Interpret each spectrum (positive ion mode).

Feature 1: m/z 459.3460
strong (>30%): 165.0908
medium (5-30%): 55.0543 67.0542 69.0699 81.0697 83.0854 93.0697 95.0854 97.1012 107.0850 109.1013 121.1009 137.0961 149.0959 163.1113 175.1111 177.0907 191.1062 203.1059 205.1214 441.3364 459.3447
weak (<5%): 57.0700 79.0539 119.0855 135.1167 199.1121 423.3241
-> C29H47O4+; most likely C29H46O4 as [M+H]+. No structure assigned. Estimated probability 0.72. RT = 8.4 min.
Annotated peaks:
- 55.0543 C4H7+
- 57.0700 C4H9+
- 67.0542 C5H7+
- 69.0699 C5H9+
- 79.0539 C6H7+
- 81.0697 C6H9+
- 83.0854 C6H11+
- 93.0697 C7H9+
- 95.0854 C7H11+
- 97.1012 C7H13+
- 107.0850 C8H11+
- 109.1013 C8H13+
- 119.0855 C9H11+
- 121.1009 C9H13+
- 135.1167 C10H15+
- 137.0961 C9H13O+
- 149.0959 C10H13O+
- 163.1113 C11H15O+
- 165.0908 C10H13O2+
- 175.1111 C12H15O+
- 177.0907 C11H13O2+
- 191.1062 C12H15O2+
- 199.1121 C14H15O+
- 203.1059 C13H15O2+
- 205.1214 C13H17O2+
- 423.3241 C29H43O2+
- 441.3364 C29H45O3+
- 459.3447 precursor
Ranked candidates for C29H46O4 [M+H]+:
- CC(=CCCC(C)CCCC(C)CCCC1(C)CCc2c(C)c(O)c(C)c(C)c2O1)C(=O)O (in silico) 14%
- Cc1c(C)c2c(c(C=O)c1O)CCC(C)(C(=O)CCC(C)CCCC(C)CCCC(C)C)O2 10%
- not listed 76%

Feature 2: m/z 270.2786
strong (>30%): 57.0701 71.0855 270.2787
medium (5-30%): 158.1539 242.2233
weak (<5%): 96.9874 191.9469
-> C17H36NO+; most likely C17H35NO as [M+H]+. No structure assigned. Estimated probability 0.96. RT = 8.5 min.
Annotated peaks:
- 57.0701 C4H9+
- 71.0855 C5H11+
- 158.1539 C9H20NO+
- 270.2787 precursor
Ranked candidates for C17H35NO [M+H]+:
- N,N-bis(2-ethylhexyl)formamide, CCCCC(CC)CN(C=O)CC(CC)CCCC 28%
- N,N-dioctylformamide, CCCCCCCCN(C=O)CCCCCCCC 6%
- N-octylnonanamide, CCCCCCCCNC(=O)CCCCCCCC 4%
- not listed 62%

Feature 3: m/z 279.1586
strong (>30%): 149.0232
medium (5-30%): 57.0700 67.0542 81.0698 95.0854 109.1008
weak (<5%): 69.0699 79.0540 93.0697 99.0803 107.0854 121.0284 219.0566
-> Tentative: Dibutyl phthalate (C16H22O4, [M+H]+), O=C(OCCCC)c1ccccc1C(=O)OCCCC, or a close isomer. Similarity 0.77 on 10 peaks. RT = 8.4 min.
Annotated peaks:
- 57.0700 C4H9+
- 67.0542 C5H7+
- 69.0699 C5H9+
- 79.0540 C6H7+
- 81.0698 C6H9+
- 95.0854 C7H11+
- 109.1008 C8H13+
- 121.0284 C7H5O2+
- 149.0232 C8H5O3+

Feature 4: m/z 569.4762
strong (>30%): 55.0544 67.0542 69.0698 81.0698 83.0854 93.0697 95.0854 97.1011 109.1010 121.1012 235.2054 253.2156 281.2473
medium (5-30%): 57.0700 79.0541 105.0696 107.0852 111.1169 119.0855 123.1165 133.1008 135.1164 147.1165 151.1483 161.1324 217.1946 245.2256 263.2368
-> Tentative composition C34H65O6+. Estimated probability 0.85. RT = 8.5 min.
Annotated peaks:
- 55.0544 C4H7+
- 57.0700 C4H9+
- 67.0542 C5H7+
- 69.0698 C5H9+
- 79.0541 C6H7+
- 81.0698 C6H9+
- 83.0854 C6H11+
- 93.0697 C7H9+
- 95.0854 C7H11+
- 97.1011 C7H13+
- 105.0696 C8H9+
- 107.0852 C8H11+
- 109.1010 C8H13+
- 111.1169 C8H15+
- 119.0855 C9H11+
- 121.1012 C9H13+
- 123.1165 C9H15+
- 133.1008 C10H13+
- 135.1164 C10H15+
- 147.1165 C11H15+
- 151.1483 C11H19+
- 161.1324 C12H17+
- 217.1946 C16H25+
- 235.2054 C16H27O+
- 245.2256 C18H29+
- 253.2156 C16H29O2+
- 263.2368 C18H31O+
- 281.2473 C18H33O2+

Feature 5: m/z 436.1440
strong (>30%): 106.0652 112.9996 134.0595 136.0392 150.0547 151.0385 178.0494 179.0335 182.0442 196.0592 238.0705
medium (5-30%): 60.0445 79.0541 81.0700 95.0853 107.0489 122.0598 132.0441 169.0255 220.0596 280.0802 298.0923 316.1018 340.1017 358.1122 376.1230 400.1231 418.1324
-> Tentative composition C17H26NO12+. Estimated probability 0.69. RT = 8.6 min.
Annotated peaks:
- 60.0445 C2H6NO+
- 79.0541 C6H7+
- 81.0700 C6H9+
- 95.0853 C7H11+
- 106.0652 C7H8N+
- 107.0489 C7H7O+
- 122.0598 C7H8NO+
- 132.0441 C8H6NO+
- 134.0595 C8H8NO+
- 136.0392 C7H6NO2+
- 150.0547 C8H8NO2+
- 151.0385 C8H7O3+
- 178.0494 C9H8NO3+
- 179.0335 C9H7O4+
- 182.0442 C8H8NO4+
- 196.0592 C9H10NO4+
- 220.0596 C11H10NO4+
- 238.0705 C11H12NO5+
- 298.0923 C13H16NO7+
- 316.1018 C13H18NO8+
- 340.1017 C15H18NO8+
- 358.1122 C15H20NO9+
- 376.1230 C15H22NO10+
- 400.1231 C17H22NO10+
- 418.1324 C17H24NO11+

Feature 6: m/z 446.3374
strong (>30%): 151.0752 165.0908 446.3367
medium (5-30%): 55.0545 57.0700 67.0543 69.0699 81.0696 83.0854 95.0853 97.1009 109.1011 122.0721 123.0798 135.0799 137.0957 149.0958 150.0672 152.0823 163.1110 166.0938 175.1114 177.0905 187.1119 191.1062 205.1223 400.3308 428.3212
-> Best formula C26H43N3O3 as [M+H]+; not identified further. RT = 8.7 min.
Annotated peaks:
- 55.0545 C4H7+
- 57.0700 C4H9+
- 67.0543 C5H7+
- 69.0699 C5H9+
- 81.0696 C6H9+
- 83.0854 C6H11+
- 95.0853 C7H11+
- 97.1009 C7H13+
- 109.1011 C8H13+
- 123.0798 C8H11O+
- 135.0799 C9H11O+
- 137.0957 C9H13O+
- 149.0958 C10H13O+
- 150.0672 C9H10O2+•
- 151.0752 C9H11O2+
- 152.0823 C7H10N3O+
- 163.1110 C11H15O+
- 165.0908 C10H13O2+
- 175.1114 C12H15O+
- 177.0905 C11H13O2+
- 187.1119 C13H15O+
- 191.1062 C12H15O2+
- 205.1223 C13H17O2+
- 400.3308 C25H42N3O+
- 446.3367 precursor

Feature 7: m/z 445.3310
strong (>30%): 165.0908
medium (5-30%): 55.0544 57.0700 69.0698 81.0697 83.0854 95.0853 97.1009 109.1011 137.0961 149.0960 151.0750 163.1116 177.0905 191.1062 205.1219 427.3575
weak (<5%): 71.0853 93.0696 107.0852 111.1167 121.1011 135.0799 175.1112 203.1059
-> Ion C28H45O4+; neutral C28H44O4, RDBE 7; structure open. RT = 8.7 min.
Annotated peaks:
- 55.0544 C4H7+
- 57.0700 C4H9+
- 69.0698 C5H9+
- 81.0697 C6H9+
- 83.0854 C6H11+
- 95.0853 C7H11+
- 97.1009 C7H13+
- 109.1011 C8H13+
- 137.0961 C9H13O+
- 149.0960 C10H13O+
- 151.0750 C9H11O2+
- 163.1116 C11H15O+
- 165.0908 C10H13O2+
- 177.0905 C11H13O2+
- 191.1062 C12H15O2+
- 203.1059 C13H15O2+
- 205.1219 C13H17O2+

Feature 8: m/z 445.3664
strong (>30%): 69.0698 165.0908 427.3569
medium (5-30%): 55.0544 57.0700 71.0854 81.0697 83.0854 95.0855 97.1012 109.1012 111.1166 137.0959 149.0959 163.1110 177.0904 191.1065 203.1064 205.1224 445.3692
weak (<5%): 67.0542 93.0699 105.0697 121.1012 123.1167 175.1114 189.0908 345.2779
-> Composition C29H49O3+; not identified further. Likely class: Prenol lipids. Estimated probability 1.00. RT = 8.6 min.
Annotated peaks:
- 55.0544 C4H7+
- 57.0700 C4H9+
- 67.0542 C5H7+
- 69.0698 C5H9+
- 71.0854 C5H11+
- 81.0697 C6H9+
- 83.0854 C6H11+
- 95.0855 C7H11+
- 97.1012 C7H13+
- 105.0697 C8H9+
- 109.1012 C8H13+
- 111.1166 C8H15+
- 123.1167 C9H15+
- 137.0959 C9H13O+
- 149.0959 C10H13O+
- 163.1110 C11H15O+
- 165.0908 C10H13O2+
- 175.1114 C12H15O+
- 177.0904 C11H13O2+
- 189.0908 C12H13O2+
- 191.1065 C12H15O2+
- 203.1064 C13H15O2+
- 205.1224 C13H17O2+
- 427.3569 C29H47O2+
- 445.3692 precursor

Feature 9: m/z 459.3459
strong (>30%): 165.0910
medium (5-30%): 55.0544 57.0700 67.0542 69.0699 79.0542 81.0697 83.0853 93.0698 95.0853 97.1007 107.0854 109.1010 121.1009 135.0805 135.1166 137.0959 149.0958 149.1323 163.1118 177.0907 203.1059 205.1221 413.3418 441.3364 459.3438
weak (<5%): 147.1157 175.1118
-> Composition C29H47O4+; not identified further. Estimated probability 1.00. RT = 8.9 min.
Annotated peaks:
- 55.0544 C4H7+
- 57.0700 C4H9+
- 67.0542 C5H7+
- 69.0699 C5H9+
- 79.0542 C6H7+
- 81.0697 C6H9+
- 83.0853 C6H11+
- 93.0698 C7H9+
- 95.0853 C7H11+
- 97.1007 C7H13+
- 107.0854 C8H11+
- 109.1010 C8H13+
- 121.1009 C9H13+
- 135.0805 C9H11O+
- 135.1166 C10H15+
- 137.0959 C9H13O+
- 147.1157 C11H15+
- 149.0958 C10H13O+
- 149.1323 C11H17+
- 163.1118 C11H15O+
- 165.0910 C10H13O2+
- 175.1118 C12H15O+
- 177.0907 C11H13O2+
- 203.1059 C13H15O2+
- 205.1221 C13H17O2+
- 413.3418 C28H45O2+
- 441.3364 C29H45O3+
- 459.3438 precursor

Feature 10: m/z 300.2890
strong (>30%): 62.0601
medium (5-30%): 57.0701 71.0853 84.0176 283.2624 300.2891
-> NAE 16:0, C18H37NO2, [M+H]+; N-acylethanolamine by its class-specific fragments. RT = 8.9 min.
Annotated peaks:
- 57.0701 C4H9+
- 62.0601 C2H8NO+
- 71.0853 C5H11+
- 283.2624 C18H35O2+
- 300.2891 precursor

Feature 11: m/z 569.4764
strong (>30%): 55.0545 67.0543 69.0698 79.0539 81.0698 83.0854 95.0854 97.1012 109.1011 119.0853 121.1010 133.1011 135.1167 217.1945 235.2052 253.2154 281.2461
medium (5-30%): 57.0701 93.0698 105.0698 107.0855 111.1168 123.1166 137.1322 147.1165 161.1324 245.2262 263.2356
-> Tentative composition C34H65O6+. Estimated probability 0.85. RT = 9.0 min.
Annotated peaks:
- 55.0545 C4H7+
- 57.0701 C4H9+
- 67.0543 C5H7+
- 69.0698 C5H9+
- 79.0539 C6H7+
- 81.0698 C6H9+
- 83.0854 C6H11+
- 93.0698 C7H9+
- 95.0854 C7H11+
- 97.1012 C7H13+
- 105.0698 C8H9+
- 107.0855 C8H11+
- 109.1011 C8H13+
- 111.1168 C8H15+
- 119.0853 C9H11+
- 121.1010 C9H13+
- 123.1166 C9H15+
- 133.1011 C10H13+
- 135.1167 C10H15+
- 137.1322 C10H17+
- 147.1165 C11H15+
- 161.1324 C12H17+
- 217.1945 C16H25+
- 235.2052 C16H27O+
- 245.2262 C18H29+
- 253.2154 C16H29O2+
- 263.2356 C18H31O+
- 281.2461 C18H33O2+

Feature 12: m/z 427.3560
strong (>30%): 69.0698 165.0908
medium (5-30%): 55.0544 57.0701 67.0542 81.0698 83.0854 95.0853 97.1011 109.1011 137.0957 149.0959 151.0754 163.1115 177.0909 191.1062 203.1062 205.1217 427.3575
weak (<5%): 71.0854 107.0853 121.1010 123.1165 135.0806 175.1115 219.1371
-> Composition C29H47O2+; not identified further. Estimated probability 0.99. RT = 8.6 min.
Annotated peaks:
- 55.0544 C4H7+
- 57.0701 C4H9+
- 67.0542 C5H7+
- 69.0698 C5H9+
- 81.0698 C6H9+
- 83.0854 C6H11+
- 95.0853 C7H11+
- 97.1011 C7H13+
- 107.0853 C8H11+
- 109.1011 C8H13+
- 121.1010 C9H13+
- 135.0806 C9H11O+
- 137.0957 C9H13O+
- 149.0959 C10H13O+
- 151.0754 C9H11O2+
- 163.1115 C11H15O+
- 165.0908 C10H13O2+
- 177.0909 C11H13O2+
- 191.1062 C12H15O2+
- 203.1062 C13H15O2+
- 205.1217 C13H17O2+
- 427.3575 precursor

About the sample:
Sample origin: Mus musculus
MS platform: Q Exactive
Run details: material: feces; extract: 70% methanol
Dataset: BAAT knockout mouse metabolome
Tags: Mouse, bile acid, BAAT
